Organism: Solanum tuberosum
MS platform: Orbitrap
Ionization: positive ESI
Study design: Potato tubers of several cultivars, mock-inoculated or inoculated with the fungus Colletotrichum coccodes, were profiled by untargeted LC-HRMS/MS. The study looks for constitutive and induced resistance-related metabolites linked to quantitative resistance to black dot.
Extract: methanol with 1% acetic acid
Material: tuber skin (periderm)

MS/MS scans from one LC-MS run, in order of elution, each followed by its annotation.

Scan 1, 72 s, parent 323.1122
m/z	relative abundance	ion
177.055	100.00	C10H9O3+
145.028	43.43	C9H5O2+
305.102	14.76	C16H17O6+
231.065	4.52	C13H11O4+
137.060	4.44	C8H9O2+
117.034	4.18	C8H5O+
111.044	3.45
149.060	3.45
323.113	2.88	precursor
247.062	2.03
What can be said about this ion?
The ion is C16H19O7+. (p = 1.00)

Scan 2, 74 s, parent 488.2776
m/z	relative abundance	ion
488.277	100.00	precursor
222.113	78.91	C12H16NO3+
236.129	46.68	C13H18NO3+
137.060	32.50	C8H9O2+
72.082	21.58	C4H10N+
123.045	19.89	C7H7O2+
165.055	18.54	C9H9O3+
100.077	8.30	C5H10NO+
179.071	6.44	C10H11O3+
250.145	5.09	C14H20NO3+
221.129	3.30	C12H17N2O2+
471.251	2.94
112.113	2.86
177.054	2.82
293.187	2.47
85.029	2.18
235.146	2.13
58.066	1.86
Identity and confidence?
The ion is C26H38N3O6+. (p = 0.98)

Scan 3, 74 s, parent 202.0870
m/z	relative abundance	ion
160.076	100.00	C10H10NO+
86.097	20.21
202.087	18.29	precursor
170.061	9.39	C11H8NO+
143.074	7.07
58.066	3.66
145.052	3.25
144.045	3.17
157.171	3.05
91.963	2.37
Identity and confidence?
The ion is C12H12NO2+. Likely class: Indoles and derivatives. (p = 1.00)

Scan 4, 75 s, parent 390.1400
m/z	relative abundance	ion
105.034	100.00	C7H5O+
197.081	36.04	C10H13O4+
179.071	35.60	C10H11O3+
141.018	8.71	C6H5O4+
123.044	4.43	C7H7O2+
85.029	3.52
95.014	2.46
113.024	2.02
What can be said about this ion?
C16H24NO10+; most likely C16H20O10 as [M+NH4]+. No structure assigned. (p = 0.99).
Candidates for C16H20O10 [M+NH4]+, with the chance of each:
  O=C(OCC(O)COC1OC(C(=O)O)C(O)C(O)C1O)c1ccccc1 0.30
  O=C(OCC(CO)OC1OC(C(=O)O)C(O)C(O)C1O)c1ccccc1 (in silico) 0.09
  something else 0.61

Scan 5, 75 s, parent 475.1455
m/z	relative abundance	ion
207.065	100.00	C11H11O4+
175.039	42.90	C10H7O3+
147.044	18.84	C9H7O2+
119.049	17.20	C8H7O+
222.113	13.75
Which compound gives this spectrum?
The ion is C20H27O13+. (p = 0.99)

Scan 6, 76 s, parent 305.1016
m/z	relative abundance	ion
83.050	100.00	C5H7O+
287.092	77.44	C16H15O5+
137.060	64.26	C8H9O2+
177.055	63.09	C10H9O3+
217.087	54.69	C13H13O3+
203.071	33.45	C12H11O3+
145.029	25.93	C9H5O2+
259.096	22.61	C15H15O4+
185.060	21.68	C12H9O2+
207.066	19.47	C11H11O4+
213.091	19.38	C14H13O2+
305.105	19.23	precursor
243.102	18.52	C15H15O3+
131.050	17.98	C9H7O+
199.076	17.24	C13H11O2+
245.081	16.75	C14H13O4+
241.086	14.78	C15H13O3+
183.081	14.75	C13H11O+
Best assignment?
The ion is C16H17O6+. (p = 0.97)

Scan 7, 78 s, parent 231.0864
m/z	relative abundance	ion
153.019	100.00	C7H5O4+
81.071	72.95	C6H9+
109.065	45.34	C7H9O+
127.076	42.68	C7H11O2+
105.034	35.01	C7H5O+
55.055	26.66	C4H7+
87.008	23.99	C3H3O3+
83.086	22.29	C6H11+
145.086	14.45	C7H13O3+
72.045	12.17
231.086	11.71	precursor
79.055	11.35	C6H7+
69.034	8.94	C4H5O+
85.066	8.83	C5H9O+
143.082	7.60
107.052	6.95
71.050	6.82	C4H7O+
Identity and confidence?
The ion is C10H15O6+. (p = 0.94)

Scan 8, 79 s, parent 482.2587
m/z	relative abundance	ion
107.086	100.00	C8H11+
135.117	87.16	C10H15+
93.070	78.47	C7H9+
73.029	58.40	C3H5O2+
85.029	57.08	C4H5O2+
97.029	40.45	C5H5O2+
133.049	28.93	C5H9O4+
145.050	22.77	C6H9O4+
69.034	22.41	C4H5O+
127.039	21.68	C6H7O3+
115.039	17.20	C5H7O3+
153.127	14.36
95.086	13.56	C7H11+
259.081	10.00	C11H15O7+
295.102	9.36	C11H19O9+
109.101	8.98	C8H13+
79.055	8.86	C6H7+
267.159	8.24
Annotation?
C21H40NO11+; most likely C21H36O11 as [M+NH4]+. No structure assigned. (p = 1.00)

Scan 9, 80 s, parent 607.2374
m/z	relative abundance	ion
607.237	100.00	precursor
445.183	31.62	C22H30NaO8+
189.053	20.03	C9H10NaO3+
444.178	7.17	C22H29NaO8+•
177.056	2.90	C10H9O3+
272.212	2.84
197.179	2.73
577.056	2.65
420.213	2.47
246.060	2.33
131.079	2.27
Which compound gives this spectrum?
C28H40NaO13+; most likely C28H40O13 as [M+Na]+. No structure assigned. (p = 0.94).
Candidates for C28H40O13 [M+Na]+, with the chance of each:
  COc1cc(CC(CO)C(CO)Cc2cc(OC)c(OC3OC(CO)C(O)C(O)C3O)c(OC)c2)cc(OC)c1O 0.45
  COCC(Cc1cc(OC)c(O)c(OC)c1)C(COC1OC(CO)C(O)C(O)C1O)Cc1cc(O)c(O)c(OC)c1 0.04
  COc1cc(CC(CO)C(COC2OC(CO)C(O)C(O)C2O)Cc2cc(OC)c(O)c(OC)c2)cc(OC)c1O 0.03
  something else 0.48

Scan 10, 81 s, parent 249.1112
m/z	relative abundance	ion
249.113	100.00	precursor
159.081	26.90	C11H11O+
187.075	20.91	C12H11O2+
131.086	14.18	C10H11+
129.070	10.92	C10H9+
204.079	10.35	C12H12O3+•
189.091	10.03	C12H13O2+
231.103	8.12	C14H15O3+
171.081	6.71	C12H11O+
157.065	6.38	C11H9O+
161.096	5.46	C11H13O+
128.063	4.96	C10H8+•
144.057	4.93	C10H8O+•
170.073	4.82	C12H10O+•
141.070	3.82	C11H9+
91.055	3.51	C7H7+
173.060	3.39	C11H9O2+
84.960	3.18
What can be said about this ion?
The ion is C14H17O4+. (p = 1.00)

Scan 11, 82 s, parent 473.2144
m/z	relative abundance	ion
162.091	100.00	C10H12NO+
204.102	85.30	C12H14NO2+
144.081	84.03	C10H10N+
73.029	55.32	C3H5O2+
186.091	50.93	C12H12NO+
158.096	26.95	C11H12N+
85.029	25.10	C4H5O2+
438.175	24.24	C21H28NO9+
276.123	23.05	C15H18NO4+
288.123	20.29	C13H20O7+•
456.186	18.75	C21H30NO10+
306.134	18.63	C16H20NO5+
69.034	18.02	C4H5O+
294.134	17.76	C15H20NO5+
97.029	17.46	C5H5O2+
115.039	15.98	C5H7O3+
258.112	14.72	C15H16NO3+
145.049	11.51	C6H9O4+
What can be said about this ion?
C21H33N2O10+; most likely C21H29NO10 as [M+NH4]+. No structure assigned. (p = 0.95)

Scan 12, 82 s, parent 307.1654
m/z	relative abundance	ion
177.055	100.00	C10H9O3+ feruloyl acylium
145.028	38.04	C9H5O2+
131.118	15.47	C6H15N2O+ from *NCCCCNC(C)=O
307.166	9.20	precursor
117.034	5.40	C8H5O+
114.092	4.44	C6H12NO+ from *CCCCNC(C)=O
Best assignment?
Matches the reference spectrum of N-(4-acetamidobutyl)-3-(4-hydroxy-3-methoxyphenyl)prop-2-enamide. Formula C16H22N2O4, ion [M+H]+, structure c1(OC)cc(C=CC(=O)NCCCCNC(C)=O)ccc1O.

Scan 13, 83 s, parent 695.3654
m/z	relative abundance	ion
222.112	100.00	C12H16NO3+
695.365	75.54	precursor
293.186	20.61	C16H25N2O3+
165.055	16.38	C9H9O3+
123.044	14.79	C7H7O2+
112.112	5.84	C7H14N+
221.128	4.09	C12H17N2O2+
457.233	3.00
100.076	2.97
236.128	2.37
Best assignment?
C37H51N4O9+; most likely C37H50N4O9 as [M+H]+. No structure assigned. Likely class: Phenols. (p = 0.99).
Candidates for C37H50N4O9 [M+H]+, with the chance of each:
  NCCCN(CCCCN(CCCNC(=O)CCc1ccc(O)c(O)c1)C(=O)CCc1ccc(O)c(O)c1)C(=O)CCc1ccc(O)c(O)c1 0.20
  O=C(CCc1ccc(O)c(O)c1)NCCCNCCCCN(CCCNC(=O)CCc1ccc(O)c(O)c1)C(=O)CCc1ccc(O)c(O)c1 (in silico) 0.15
  something else 0.65

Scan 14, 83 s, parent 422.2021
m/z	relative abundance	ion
161.096	100.00	C11H13O+
165.091	95.26	C10H13O2+
207.102	79.05	C12H15O3+
137.096	50.10	C9H13O+
225.112	48.39	C12H17O4+
189.091	28.83	C12H13O2+
109.101	15.76	C8H13+
85.029	13.90	C4H5O2+
243.122	11.31	C12H19O5+
147.080	11.15	C10H11O+
143.086	11.05	C11H11+
107.050	10.70	C7H7O+
81.071	9.86	C6H9+
99.045	8.70	C5H7O2+
133.101	8.24	C10H13+
109.065	7.19	C7H9O+
179.106	6.80	C11H15O2+
119.086	6.41	C9H11+
Identity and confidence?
C18H32NO10+; most likely C18H28O10 as [M+NH4]+. No structure assigned. (p = 0.99).
Candidates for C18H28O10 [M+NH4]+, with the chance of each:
  CC(=CC=CCC(C)C(O)CC(=O)O)C(=O)OC1OC(CO)C(O)C(O)C1O 0.06
  CC(=CC=CCC(C)C(CC(=O)O)OC1OC(CO)C(O)C(O)C1O)C(=O)O 0.04
  something else 0.90

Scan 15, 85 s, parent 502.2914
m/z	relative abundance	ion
236.128	100.00	C13H18NO3+
502.291	84.72	precursor
137.060	43.55	C8H9O2+
72.082	36.47	C4H10N+
179.070	11.09	C10H11O3+
235.145	10.10	C13H19N2O2+
100.076	8.84	C5H10NO+
250.145	8.48	C14H20NO3+
485.265	5.64	C27H37N2O6+
271.059	4.22
307.202	4.16	C17H27N2O3+
306.219	4.04	C17H28N3O2+
324.229	3.80
112.113	3.54
445.055	3.46
336.062	3.40
347.024	3.30
53.946	2.18
Which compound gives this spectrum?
C27H40N3O6+; most likely C27H39N3O6 as [M+H]+. No structure assigned. Likely class: Phenols. (p = 0.99).
Candidates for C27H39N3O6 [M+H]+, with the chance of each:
  COc1cc(CCC(=O)NCCCCNCCCNC(=O)CCc2ccc(O)c(OC)c2)ccc1O (in silico) 0.16
  COc1ccc(CCC(=O)NCCCCNCCCNC(=O)CCc2ccc(OC)c(O)c2)cc1O (in silico) 0.03
  something else 0.81

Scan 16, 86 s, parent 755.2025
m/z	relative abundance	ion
287.054	100.00	C15H11O6+
271.059	25.24
127.039	21.01	C6H7O3+
103.039	9.64	C4H7O3+
85.029	8.06	C4H5O2+
145.049	8.06	C6H9O4+
97.029	6.67	C5H5O2+
99.044	6.45	C5H7O2+
109.029	5.23	C6H5O2+
301.071	3.16
329.062	2.74
69.034	2.55
163.060	2.38
100.893	2.37
91.970	2.36
284.286	2.34
286.792	2.28
476.491	2.22
Annotation?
CC(O)(CC(=O)O)CC(=O)OCC1OC(Oc2c(-c3ccc(O)cc3)oc3cc(OC4OC(CO)C(O)C(O)C4O)cc(O)c3c2=O)C(O)C(O)C1O or a close isomer (C33H38O20, [M+H]+). (p = 0.91)

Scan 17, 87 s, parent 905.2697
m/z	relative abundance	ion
147.044	100.00	C9H7O2+
121.028	94.82	C7H5O2+
271.060	31.49	C15H11O5+
289.070	25.93	C15H13O6+
293.102	19.57	C15H17O6+
83.050	10.63	C5H7O+
313.069	6.03
111.045	5.05	C6H7O2+
119.049	4.71	C8H7O+
69.034	4.40	C4H5O+
725.203	4.05
433.115	4.00
381.097	3.34
213.091	3.26
275.091	3.07
887.255	2.97
107.049	2.87
257.081	2.80
What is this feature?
C42H49O22+; most likely C42H48O22 as [M+H]+. No structure assigned. (p = 0.94)

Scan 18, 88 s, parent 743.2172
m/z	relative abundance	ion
147.044	100.00	C9H7O2+
121.028	60.64	C7H5O2+
293.101	25.95	C15H17O6+
289.071	13.10	C15H13O6+
271.059	12.88	C15H11O5+
83.050	10.98	C5H7O+
111.044	5.65	C6H7O2+
119.049	5.02	C8H7O+
313.072	4.27	C17H13O6+
69.034	3.58
169.049	3.13
381.096	3.11
213.090	2.90
725.196	2.51
315.709	2.11
Which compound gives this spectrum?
The ion is C36H39O17+. (p = 0.95)

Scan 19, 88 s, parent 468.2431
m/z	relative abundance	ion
253.143	100.00	C14H21O4+
289.164	70.80	C14H25O6+
217.122	66.06	C14H17O2+
235.133	60.35	C14H19O3+
121.065	48.63	C8H9O+
271.153	32.01	C14H23O5+
147.116	31.10
193.123	25.51	C12H17O2+
199.111	21.62	C14H15O+
211.133	21.17	C12H19O3+
93.070	17.42	C7H9+
109.065	17.42	C7H9O+
175.111	16.70
289.109	15.77
153.055	14.50	C8H9O3+
165.127	13.98	C11H17O+
207.137	13.67
97.065	12.87	C6H9O+
Annotation?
C20H38NO11+; most likely C20H34O11 as [M+NH4]+. No structure assigned. (p = 0.96)

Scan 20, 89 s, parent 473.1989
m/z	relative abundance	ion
473.199	100.00	precursor
311.147	31.30	C14H24NaO6+
203.053	11.59	C6H12NaO6+
91.962	9.58
249.146	7.69	C13H22NaO3+
206.917	5.29
233.003	5.21
What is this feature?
C20H34NaO11+; most likely C20H34O11 as [M+Na]+. No structure assigned. (p = 0.94)

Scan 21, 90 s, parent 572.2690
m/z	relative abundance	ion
137.060	100.00	C8H9O2+
167.070	63.62	C9H11O3+
375.180	52.98	C21H27O6+
163.075	50.34	C10H11O2+
357.169	24.44
131.049	15.73	C9H7O+
151.075	10.52	C9H11O2+
175.076	9.75	C11H11O2+
325.142	6.93
166.189	5.68
77.949	5.44
Annotation?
C27H42NO12+; most likely C27H38O12 as [M+NH4]+. No structure assigned. (p = 0.99).
Candidates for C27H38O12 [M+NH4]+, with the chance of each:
  COc1cc(CC(COC2OC(CO)C(O)C(O)C2O)C(CO)Cc2cc(OC)c(O)c(OC)c2)ccc1O (in silico) 0.11
  COc1cc(CC(CO)C(COC2OC(CO)C(O)C(O)C2O)Cc2cc(OC)c(O)c(OC)c2)ccc1O (in silico) 0.06
  something else 0.83

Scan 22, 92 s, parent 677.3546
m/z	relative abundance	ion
222.113	100.00	C12H16NO3+
677.356	76.46	precursor
293.186	52.10	C16H25N2O3+
147.044	47.66	C9H7O2+
165.055	11.10	C9H9O3+
123.045	8.35	C7H7O2+
119.050	7.21	C8H7O+
531.319	7.13	C28H43N4O6+
221.130	5.69	C12H17N2O2+
112.113	2.20
218.119	2.11
82.007	2.04
Which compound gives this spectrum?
C37H49N4O8+; most likely C37H48N4O8 as [M+H]+. No structure assigned. Likely class: Phenols. (p = 0.97)

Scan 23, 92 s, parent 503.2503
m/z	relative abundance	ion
209.154	100.00	C13H21O2+
133.101	77.15	C10H13+
137.096	49.80	C9H13O+
191.143	46.80	C13H19O+
165.128	22.34	C11H17O+
371.205	14.83
149.132	13.76	C11H17+
135.080	9.47	C9H11O+
107.086	9.46	C8H11+
85.029	9.22	C4H5O2+
151.111	9.16	C10H15O+
121.102	9.06	C9H13+
173.132	6.09	C13H17+
69.034	5.29	C4H5O+
109.065	4.21	C7H9O+
109.101	4.19	C8H13+
97.029	3.98
149.096	3.09
Annotation?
C24H39O11+; most likely C24H38O11 as [M+H]+. No structure assigned. (p = 0.98).
Candidates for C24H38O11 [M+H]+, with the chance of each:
  Eriojaposide A, CC1=CC(=O)CC(C)(C)C1C=CC(C)OC1OC(COC2OCC(O)C(O)C2O)C(O)C(O)C1O 0.27
  CC1=CC(=O)CC(C)(C)C1C=CC(C)OC1OC(COC2OC(CO)C(O)C2O)C(O)C(O)C1O 0.10
  3-Oxo-alpha-ionol 9-[apiosyl-(1->6)-glucoside], CC1=CC(=O)CC(C)(C)C1C=CC(C)OC1OC(COC2OCC(O)(CO)C2O)C(O)C(O)C1O 0.08
  something else 0.55

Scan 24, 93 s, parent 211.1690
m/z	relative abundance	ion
109.101	100.00	C8H13+
135.117	78.27	C10H15+
95.086	37.57	C7H11+
175.148	26.83	C13H19+
137.096	23.65	C9H13O+
193.158	23.08	C13H21O+
119.085	21.55
107.086	20.24	C8H11+
81.070	18.99	C6H9+
151.148	17.82	C11H19+
133.101	17.24	C10H13+
67.055	14.10	C5H7+
123.081	13.64	C8H11O+
109.065	12.60	C7H9O+
151.111	12.50	C10H15O+
83.086	11.14	C6H11+
83.050	10.65	C5H7O+
69.071	10.52	C5H9+
What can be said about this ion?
The ion is C13H23O2+. (p = 1.00)

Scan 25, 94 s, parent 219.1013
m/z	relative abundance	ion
219.102	100.00	precursor
189.091	90.58	C12H13O2+
174.068	48.07	C11H10O2+•
201.091	34.91	C13H13O2+
131.086	27.12	C10H11+
159.081	23.16	C11H11O+
141.070	21.45	C11H9+
129.070	18.68	C10H9+
157.065	17.24	C11H9O+
186.068	12.56	C12H10O2+•
169.065	11.25	C12H9O+
175.076	9.85	C11H11O2+
158.073	8.53
191.107	7.43	C12H15O2+
170.073	5.64
188.083	3.83
91.055	3.32
131.049	3.11
Identity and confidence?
The ion is C13H15O3+. (p = 1.00)

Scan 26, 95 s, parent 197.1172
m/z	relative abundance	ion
197.117	100.00	precursor
179.106	90.53	C11H15O2+
135.117	51.76	C10H15+
107.086	34.01	C8H11+
133.101	31.59	C10H13+
161.096	19.90	C11H13O+
93.070	13.13	C7H9+
105.070	6.75	C8H9+
119.086	5.89	C9H11+
88.904	3.10
137.097	3.08	C9H13O+
Annotation?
Putatively Loliolide (C11H16O3, [M+H]+): C12(C)CC(O)CC(C)(C)C1=CC(=O)O2

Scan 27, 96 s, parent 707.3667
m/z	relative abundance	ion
222.112	100.00	C12H16NO3+
177.054	76.37	C10H9O3+
707.364	64.89	precursor
293.186	54.10	C16H25N2O3+
145.028	44.82	C9H5O2+
165.054	12.93	C9H9O3+
123.044	12.31	C7H7O2+
531.317	7.27	C28H43N4O6+
112.112	6.56	C7H14N+
220.097	4.83	C12H14NO3+
222.134	4.75	C9H20NO5+
117.034	3.79
221.130	3.11
100.076	2.95
170.146	2.04
What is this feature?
C38H51N4O9+; most likely C38H50N4O9 as [M+H]+. No structure assigned. (p = 0.99).
Candidates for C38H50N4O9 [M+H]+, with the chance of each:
  COc1cc(C=CC(=O)N(CCCCNCCCNC(=O)CCc2ccc(O)c(O)c2)CCCNC(=O)CCc2ccc(O)c(O)c2)ccc1O (in silico) 0.08
  COc1cc(C=CC(=O)NCCCN(CCCCNCCCNC(=O)CCc2ccc(O)c(O)c2)C(=O)CCc2ccc(O)c(O)c2)ccc1O (in silico) 0.05
  something else 0.87

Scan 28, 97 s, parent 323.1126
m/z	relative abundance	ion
177.055	100.00	C10H9O3+
145.028	50.20	C9H5O2+
323.113	14.77	precursor
69.034	9.49	C4H5O+
117.034	6.21	C8H5O+
83.050	5.20	C5H7O+
111.045	5.01	C6H7O2+
147.044	4.89	C9H7O2+
149.059	2.95
Identity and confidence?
The ion is C16H19O7+. Likely class: Cinnamic acids and derivatives. (p = 1.00)

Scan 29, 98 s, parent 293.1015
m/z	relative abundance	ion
147.044	100.00	C9H7O2+
119.049	10.52	C8H7O+
69.034	7.82	C4H5O+
83.050	6.12	C5H7O+
111.044	4.60	C6H7O2+
Annotation?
The ion is C15H17O6+. Likely class: Cinnamic acids and derivatives. (p = 0.99)
